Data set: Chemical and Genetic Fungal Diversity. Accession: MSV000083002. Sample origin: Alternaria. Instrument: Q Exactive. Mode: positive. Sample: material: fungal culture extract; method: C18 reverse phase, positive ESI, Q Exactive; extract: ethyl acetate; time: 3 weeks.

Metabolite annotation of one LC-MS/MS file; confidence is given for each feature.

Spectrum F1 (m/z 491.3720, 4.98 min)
71.0491 50 C4H7O+
81.0698 28 C6H9+
95.0853 38 C7H11+
107.0853 46 C8H11+
109.1010 53 C8H13+
115.0751 100 C6H11O2+
121.1009 43 C9H13+
123.1166 67 C9H15+
133.1009 28 C10H13+
135.1166 46 C10H15+
187.9957 28
329.2463 58 C22H33O2+
359.2935 77 C24H39O2+
455.3507 47 C30H47O3+
Which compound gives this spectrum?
Composition C30H51O5+; not identified further.

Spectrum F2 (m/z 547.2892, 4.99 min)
55.0181 20 C3H3O+
67.0542 37 C5H7+
85.0646 87 C5H9O+
95.0489 50 C6H7O+
113.0594 100 C6H9O2+
223.1475 26 C17H19+
265.1580 21 C19H21O+
283.1687 73 C19H23O2+
295.2045 22 C21H27O+
313.2155 41 C21H29O2+
425.2674 40 C27H37O4+
471.2367 51 C27H35O7+
529.2783 86 C30H41O8+
547.2894 23 C30H43O9+ precursor
What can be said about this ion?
Composition C30H43O9+; not identified further.

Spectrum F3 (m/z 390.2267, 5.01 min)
71.0854 16 C5H11+
72.0807 17 C4H10N+
114.0911 39 C6H12NO+
131.0853 100 C10H11+
133.0281 91 C8H5O2+
145.1009 30 C11H13+
149.0230 46 C8H5O3+
149.0593 24 C9H9O2+
160.0965 16 C7H14NO3+
161.0593 35 C10H9O2+
175.0749 15 C11H11O2+
195.1164 14 C15H15+
213.1269 19 C15H17O+
231.1375 90 C15H19O2+
Best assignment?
Composition C22H32NO5+; not identified further.

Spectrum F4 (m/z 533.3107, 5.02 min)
67.0542 41 C5H7+
85.0646 97 C5H9O+
95.0490 50 C6H7O+
113.0595 100 C6H9O2+
121.0645 27 C8H9O+
145.1008 26 C11H13+
171.1163 24 C13H15+
251.1789 43 C19H23+
269.1893 59 C19H25O+
281.2257 73 C21H29+
411.2881 48 C27H39O3+
457.2572 51 C27H37O6+
515.2991 95 C30H43O7+
533.3087 28 C30H45O8+ precursor
What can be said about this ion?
Likely formula C30H44O8 ([M+H]+, ion C30H45O8+).

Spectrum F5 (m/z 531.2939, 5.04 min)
67.0542 32 C5H7+
85.0646 75 C5H9O+
95.0490 39 C6H7O+
113.0595 86 C6H9O2+
121.0646 31 C8H9O+
123.0802 38 C8H11O+
267.1738 81 C19H23O+
297.2206 76 C21H29O+
351.2306 31 C24H31O2+
391.2619 27 C27H35O2+
409.2726 75 C27H37O3+
455.2419 43 C27H35O6+
513.2836 77 C30H41O7+
531.2925 100 C30H43O8+ precursor
What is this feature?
Composition C30H43O8+; not identified further.

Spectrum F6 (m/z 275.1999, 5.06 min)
81.0697 12 C6H9+
93.0697 13 C7H9+
95.0853 14 C7H11+
105.0697 11 C8H9+
109.1010 12 C8H13+
119.0853 15 C9H11+
121.1009 13 C9H13+
133.1009 19 C10H13+
147.1165 27 C11H15+
161.1321 19 C12H17+
215.1789 15 C16H23+
257.0802 10
257.1893 11 C18H25O+
275.1999 100 C18H27O2+ precursor
Identity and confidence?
Composition C18H27O2+; not identified further. Class: Fatty Acyls.

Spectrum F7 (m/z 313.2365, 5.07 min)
67.0542 26 C5H7+
71.0854 53 C5H11+
81.0697 32 C6H9+
93.0697 22 C7H9+
95.0853 31 C7H11+
99.0803 60 C6H11O+
107.0854 21 C8H11+
109.1010 22 C8H13+
135.1165 21 C10H15+
141.1271 74
161.1321 20 C12H17+
169.1219 32 C10H17O2+
277.2159 69 C18H29O2+
295.2266 100 C18H31O3+
Annotation?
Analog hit: FA 18:2;O | [M+H]+ | delta +15.9949 | +O. Formula C18H32O4, [M+H]+. Suggests an extra oxygen (hydroxylated or oxidized form). Treat the relationship as a lead only.

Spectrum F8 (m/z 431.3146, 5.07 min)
85.0646 8
109.1010 7 C8H13+
113.0594 7
121.1009 11 C9H13+
147.1165 9 C11H15+
157.1008 15 C12H13+
159.1165 9 C12H15+
253.1946 52 C19H25+
254.1980 7
271.2051 100 C19H27O+
272.2085 13
355.2621 9
413.3041 32
431.3145 13 C27H43O4+ precursor
What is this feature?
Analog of diosgenin (CC1CCC2(OC1)OC1CC3C4CC=C5CC(O)CCC5(C)C4CCC3(C)C1C2C); mass difference +15.9949, +O. So [M+H]+ of C27H42O4. Suggests an extra oxygen (hydroxylated or oxidized form). The link is tentative.

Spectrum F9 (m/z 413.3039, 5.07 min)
109.1010 5 C8H13+
121.1010 5 C9H13+
145.1008 4 C11H13+
147.1165 8 C11H15+
157.1008 8 C12H13+
159.1165 7 C12H15+
171.1164 6 C13H15+
253.1945 100 C19H25+
254.1979 14
271.2052 13 C19H27O+
337.2516 5
395.2933 22 C27H39O2+
396.2970 5
413.3043 16 C27H41O3+ precursor
What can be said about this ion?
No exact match. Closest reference: diosgenin, CC1CCC2(OC1)OC1CC3C4CC=C5CC(O)CCC5(C)C4CCC3(C)C1C2C ([M+H-H2O]+ 397.3101), shifted by +15.9949 (+O). Ion formula C27H41O3+. Treat the relationship as a lead only. Possibly an in-source product of F8.

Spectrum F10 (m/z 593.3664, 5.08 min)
85.0282 26 C4H5O2+
85.0646 9 C5H9O+
109.1010 10 C8H13+
121.1009 12 C9H13+
127.0387 9 C6H7O3+
133.1009 9 C10H13+
147.1165 13 C11H15+
157.1008 31 C12H13+
159.1165 11 C12H15+
253.1946 100 C19H25+
254.1979 10
271.2051 40 C19H27O+
433.2572 21 C25H37O6+
575.3563 23 C33H51O8+
What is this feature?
Composition C33H53O9+; not identified further. Class: Steroids and steroid derivatives.

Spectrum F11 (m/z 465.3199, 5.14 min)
85.0646 16 C5H9O+
113.0594 12 C6H9O2+
145.1009 14 C11H13+
147.1165 11 C11H15+
173.1320 18 C13H17+
251.1788 14 C19H23+
269.1894 20
275.1999 10 C18H27O2+
287.1998 100 C19H27O2+
288.2032 11
305.2103 83 C19H29O3+
389.2673 9 C24H37O4+
447.3091 30 C27H43O5+
465.3200 14 C27H45O6+ precursor
What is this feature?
Composition C27H45O6+; not identified further. Class: Steroids and steroid derivatives.

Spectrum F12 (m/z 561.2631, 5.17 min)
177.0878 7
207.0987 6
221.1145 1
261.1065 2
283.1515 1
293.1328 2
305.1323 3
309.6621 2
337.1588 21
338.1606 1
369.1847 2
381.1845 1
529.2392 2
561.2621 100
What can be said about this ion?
No confident match or formula.

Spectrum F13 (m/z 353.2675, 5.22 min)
67.0542 74 C5H7+
81.0697 100 C6H9+
93.0697 40 C7H9+
95.0853 87 C7H11+
107.0853 30 C8H11+
109.1010 46 C8H13+
121.1009 37 C9H13+
123.0439 24 C7H7O2+
123.1165 29 C9H15+
135.1165 33 C10H15+
149.1321 28 C11H17+
243.2101 27 C18H27+
261.2206 75 C18H29O+
353.2684 33 C21H37O4+ precursor
Which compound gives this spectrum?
[M+H]+ of MG 18:3, C21H36O4.

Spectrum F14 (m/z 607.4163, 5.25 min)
58.0653 19 C3H8N+
70.0650 15 C4H8N+
100.1118 43 C6H14N+
103.0864 19 C4H11N2O+
114.0547 55 C5H8NO2+
157.0968 100 C7H13N2O2+
183.1488 63 C10H19N2O+
242.1857 42 C12H24N3O2+
270.1806 68 C13H24N3O3+
338.2428 29 C18H32N3O3+
367.2324 20 C18H31N4O4+
452.3218 22 C23H42N5O4+
480.3167 36 C24H42N5O5+
607.4163 36 C31H55N6O6+ precursor
Annotation?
Likely formula C31H54N6O6 ([M+H]+, ion C31H55N6O6+).

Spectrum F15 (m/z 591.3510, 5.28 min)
85.0282 7 C4H5O2+
85.0646 5 C5H9O+
113.0595 6 C6H9O2+
145.1009 4 C11H13+
173.0956 4
251.1788 4 C19H23+
269.1894 100 C19H25O+
270.1928 10
299.2360 3
353.2464 13 C24H33O2+
411.2882 38 C27H39O3+
412.2916 6
429.2986 25 C27H41O4+
430.3015 4
Which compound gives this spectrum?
Likely formula C33H50O9 ([M+H]+, ion C33H51O9+). Class: Steroids and steroid derivatives.

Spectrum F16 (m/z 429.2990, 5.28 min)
85.0645 9 C5H9O+
97.0646 12 C6H9O+
113.0595 8 C6H9O2+
170.1171 9
182.1171 8
214.1069 32
251.1788 16 C19H23+
269.1894 100 C19H25O+
270.1927 14
353.2463 14 C24H33O2+
389.1925 9
411.2881 44 C27H39O3+
412.2850 36
429.2986 38 C27H41O4+ precursor
What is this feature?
Likely formula C27H40O4 ([M+H]+, ion C27H41O4+). Class: Steroids and steroid derivatives.
Structure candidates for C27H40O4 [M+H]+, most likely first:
  CC1C2C(CC3C4CCC5=CC(=O)CCC5(C)C4CCC32C)OC12CCC(C)(CO)O2 (in silico) 0.06
  CC1C2C(CC3C4CC=C5CC(=O)CCC5(C)C4CCC32C)OC12CCC(C)(O)CO2 0.04
  CC(CCC1OC2CC3C4CCC5=CC(=O)CCC5(C)C4CCC3(C)C2C1C)C(=O)O 0.04
  not listed 0.86

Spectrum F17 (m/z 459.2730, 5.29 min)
67.0542 30 C5H7+
71.0490 20 C4H7O+
85.0646 99 C5H9O+
95.0489 35 C6H7O+
95.0853 32 C7H11+
113.0594 97 C6H9O2+
189.0907 33 C12H13O2+
263.1635 20 C16H23O3+
281.1529 75 C19H21O2+
311.1997 41 C21H27O2+
383.2203 48 C24H31O4+
405.2404 22 C27H33O3+
423.2507 35 C27H35O4+
441.2618 100 C27H37O5+
Which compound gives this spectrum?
Composition C27H39O6+; not identified further.

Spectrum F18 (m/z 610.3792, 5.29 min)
70.0650 17 C4H8N+
100.1118 100 C6H14N+
141.0655 17 C6H9N2O2+
194.1172 57 C11H16NO2+
212.1276 19 C11H18NO3+
255.1335 16 C12H19N2O4+
352.1858 24 C17H26N3O5+
368.2536 19 C19H34N3O4+
455.2850 44 C22H39N4O6+
465.2692 56 C23H37N4O6+
483.2799 26 C23H39N4O7+
582.3841 33 C29H52N5O7+
592.3686 17 C30H50N5O7+
610.3788 57 C30H52N5O8+ precursor
Which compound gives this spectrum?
Likely formula C30H51N5O8 ([M+H]+, ion C30H52N5O8+). Class: Peptidomimetics.

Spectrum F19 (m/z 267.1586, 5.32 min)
81.0697 9 C6H9+
95.0854 8 C7H11+
107.0853 15 C8H11+
111.0439 12 C6H7O2+
123.0438 19 C7H7O2+
137.0594 100 C8H9O2+
165.0905 7 C10H13O2+
185.1320 7 C14H17+
203.1428 10 C14H19O+
213.1268 7 C15H17O+
221.0807 7
221.1528 6 C14H21O2+
249.1473 27 C15H21O3+
267.1566 30 C15H23O4+ precursor
Annotation?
Composition C15H23O4+; not identified further.

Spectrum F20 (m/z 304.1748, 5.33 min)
69.0334 3
93.0697 2
113.0594 100 C6H9O2+
114.0628 3
133.1008 3
139.0387 4
165.0542 23 C9H9O3+
191.0697 2
205.0855 2
231.1011 3
232.1090 3
287.1635 52
Identity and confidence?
Likely formula C14H22O6 ([M+NH4]+, ion C14H26NO6+).
Structure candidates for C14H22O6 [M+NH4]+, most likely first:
  C=C(C)C(=O)OCCOCCOCCOC(=O)C(=C)C 0.49
  not listed 0.51

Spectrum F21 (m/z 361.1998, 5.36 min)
95.0490 10 C6H7O+
95.0853 3
123.0438 100 C7H7O2+
124.0471 4
137.0595 9 C8H9O2+
145.1008 4
165.0906 8 C10H13O2+
197.0805 46 C10H13O4+
198.0838 3
203.1425 5 C14H19O+
297.1840 4 C20H25O2+
301.1432 4 C18H21O4+
325.1790 5 C21H25O3+
343.1893 10 C21H27O4+
Identity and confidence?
Composition C21H29O5+; not identified further. Class: Prenol lipids.

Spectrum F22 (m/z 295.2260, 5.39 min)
67.0542 80 C5H7+
69.0698 42 C5H9+
79.0540 39 C6H7+
81.0697 100 C6H9+
93.0697 96 C7H9+
95.0853 66 C7H11+
105.0696 35 C8H9+
107.0853 53 C8H11+
109.1009 39 C8H13+
119.0853 43 C9H11+
121.1009 55 C9H13+
133.1008 47 C10H13+
147.1164 45 C11H15+
277.2155 97 C18H29O2+
What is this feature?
Composition C18H31O3+; not identified further.

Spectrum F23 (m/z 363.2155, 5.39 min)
81.0697 26 C6H9+
95.0489 28 C6H7O+
95.0853 33 C7H11+
107.0853 30 C8H11+
123.0437 100 C7H7O2+
141.0543 31 C7H9O3+
201.0905 26 C13H13O2+
205.1582 31 C14H21O+
223.1686 55 C14H23O2+
281.1891 20 C20H25O+
309.1839 35 C21H25O2+
327.1944 53 C21H27O3+
345.2048 68 C21H29O4+
363.2153 73 C21H31O5+ precursor
What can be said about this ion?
Likely formula C21H30O5 ([M+H]+, ion C21H31O5+). Class: Prenol lipids.
Structure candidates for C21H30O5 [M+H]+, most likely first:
  Tricycloalternarene K, CC(CCCC(C)C1=CCC2(C)OC3=C(CC12)C(=O)CCC3O)C(=O)O 0.08
  CC(CCCC(C)C1=CCC2(C)OC3=C(CC12)C(=O)C(O)CC3)C(=O)O 0.04
  CC(C=O)=CCCC(C)C1=CCC(C)(O)C1CC1=C(O)CCC(O)C1=O 0.03
  not listed 0.85

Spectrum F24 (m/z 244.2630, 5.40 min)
57.0700 13 C4H9+
62.0601 21 C2H8NO+
70.0650 1 C4H8N+
71.0854 11 C5H11+
85.1010 7 C6H13+
114.0546 2
120.0804 1
132.0651 1
185.1321 2
199.1472 1
227.1425 1
244.2628 100 C15H34NO+ precursor
Which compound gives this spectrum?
Likely formula C15H33NO ([M+H]+, ion C15H34NO+).
Structure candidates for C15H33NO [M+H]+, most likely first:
  2-(tridecan-2-ylamino)ethanol, CCCCCCCCCCCC(C)NCCO 0.16
  not listed 0.84

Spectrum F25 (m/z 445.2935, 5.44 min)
85.0646 14 C5H9O+
113.0594 10 C6H9O2+
143.0852 12 C11H11+
191.1062 11 C12H15O2+
225.1630 8 C17H21+
249.1633 7
267.1737 18 C19H23O+
285.1841 100 C19H25O2+
286.1880 15
303.1945 8 C19H27O3+
369.2415 7 C24H33O3+
409.2725 10 C27H37O3+
427.2828 30 C27H39O4+
445.2940 11 C27H41O5+ precursor
Best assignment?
Composition C27H41O5+; not identified further. Class: Steroids and steroid derivatives.

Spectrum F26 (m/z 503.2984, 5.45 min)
67.0542 13 C5H7+
85.0646 50 C5H9O+
95.0489 20 C6H7O+
113.0593 39 C6H9O2+
209.1163 18 C12H17O3+
223.1475 27 C17H19+
253.1586 12 C18H21O+
265.1583 36 C19H21O+
283.1685 100 C19H23O2+
284.1714 13
295.2048 18 C21H27O+
407.2564 13 C27H35O3+
425.2672 34 C27H37O4+
485.2883 20 C29H41O6+
What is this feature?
Composition C29H43O7+; not identified further. Class: Steroids and steroid derivatives.

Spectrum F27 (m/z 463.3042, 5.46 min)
85.0646 15 C5H9O+
107.0853 13 C8H11+
161.0956 26 C11H13O+
173.0956 22 C12H13O+
191.1062 75 C12H15O2+
203.1062 15 C13H15O2+
225.1631 49 C17H21+
249.1632 26 C19H21+
267.1737 52
285.1841 100 C19H25O2+
303.1945 22 C19H27O3+
387.2517 18 C24H35O4+
445.2934 56 C27H41O5+
463.3041 24 C27H43O6+ precursor
What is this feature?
Composition C27H43O6+; not identified further. Class: Steroids and steroid derivatives.

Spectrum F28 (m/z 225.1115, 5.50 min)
67.0542 4
95.0489 7 C6H7O+
109.1009 4
111.0438 5 C6H7O2+
119.0853 5 C9H11+
123.0437 97 C7H7O2+
123.0798 4
124.0471 4
137.0957 6 C9H13O+
147.0801 5 C10H11O+
165.0906 19 C10H13O2+
183.1012 100 C10H15O3+
184.1042 15
225.1110 6 C12H17O4+ precursor
Which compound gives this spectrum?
Likely formula C12H16O4 ([M+H]+, ion C12H17O4+).

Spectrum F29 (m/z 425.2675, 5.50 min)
67.0542 14 C5H7+
85.0646 55 C5H9O+
113.0594 29 C6H9O2+
169.1007 13 C13H13+
183.1162 9 C14H15+
191.1061 9 C12H15O2+
195.1164 12 C15H15+
210.1396 15 C16H18+•
223.1475 23 C17H19+
265.1581 32 C19H21O+
283.1685 100 C19H23O2+
284.1718 14
407.2546 12
425.2647 29 C27H37O4+ precursor
Which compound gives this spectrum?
Composition C27H37O4+; not identified further. Possibly an in-source product of F26.

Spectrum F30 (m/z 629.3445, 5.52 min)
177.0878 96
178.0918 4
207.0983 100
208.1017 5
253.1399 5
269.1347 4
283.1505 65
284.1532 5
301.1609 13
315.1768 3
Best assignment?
No confident match or formula.

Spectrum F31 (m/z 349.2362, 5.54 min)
81.0697 44 C6H9+
85.0646 17 C5H9O+
95.0489 21 C6H7O+
95.0853 30 C7H11+
109.1009 31 C8H13+
123.0437 40 C7H7O2+
141.0542 28 C7H9O3+
185.0956 15 C13H13O+
203.1062 17 C13H15O2+
209.1894 26 C14H25O+
221.1164 47 C13H17O3+
313.2152 28 C21H29O2+
331.2256 36 C21H31O3+
349.2361 100 C21H33O4+ precursor
Identity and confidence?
Composition C21H33O4+; not identified further.

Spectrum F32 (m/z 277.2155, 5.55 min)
67.0542 18 C5H7+
81.0697 22 C6H9+
93.0697 30 C7H9+
95.0853 18 C7H11+
107.0853 22 C8H11+
121.1009 22 C9H13+
133.1009 19 C10H13+
135.1165 18 C10H15+
140.0339 16
147.1165 19 C11H15+
217.1944 21 C16H25+
231.0648 20
259.0595 19
277.2153 100 C18H29O2+ precursor
Identity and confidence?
Composition C18H29O2+; not identified further.

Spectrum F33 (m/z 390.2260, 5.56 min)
71.0854 24 C5H11+
72.0806 15 C4H10N+
109.1009 34 C8H13+
114.0911 32 C6H12NO+
131.0853 100 C10H11+
133.0281 87 C8H5O2+
145.1008 36 C11H13+
149.0230 98 C8H5O3+
149.0593 21 C9H9O2+
160.0965 15 C7H14NO3+
161.0593 33 C10H9O2+
187.1478 16 C14H19+
213.1269 18 C15H17O+
231.1374 84 C15H19O2+
Identity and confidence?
Composition C22H32NO5+; not identified further.
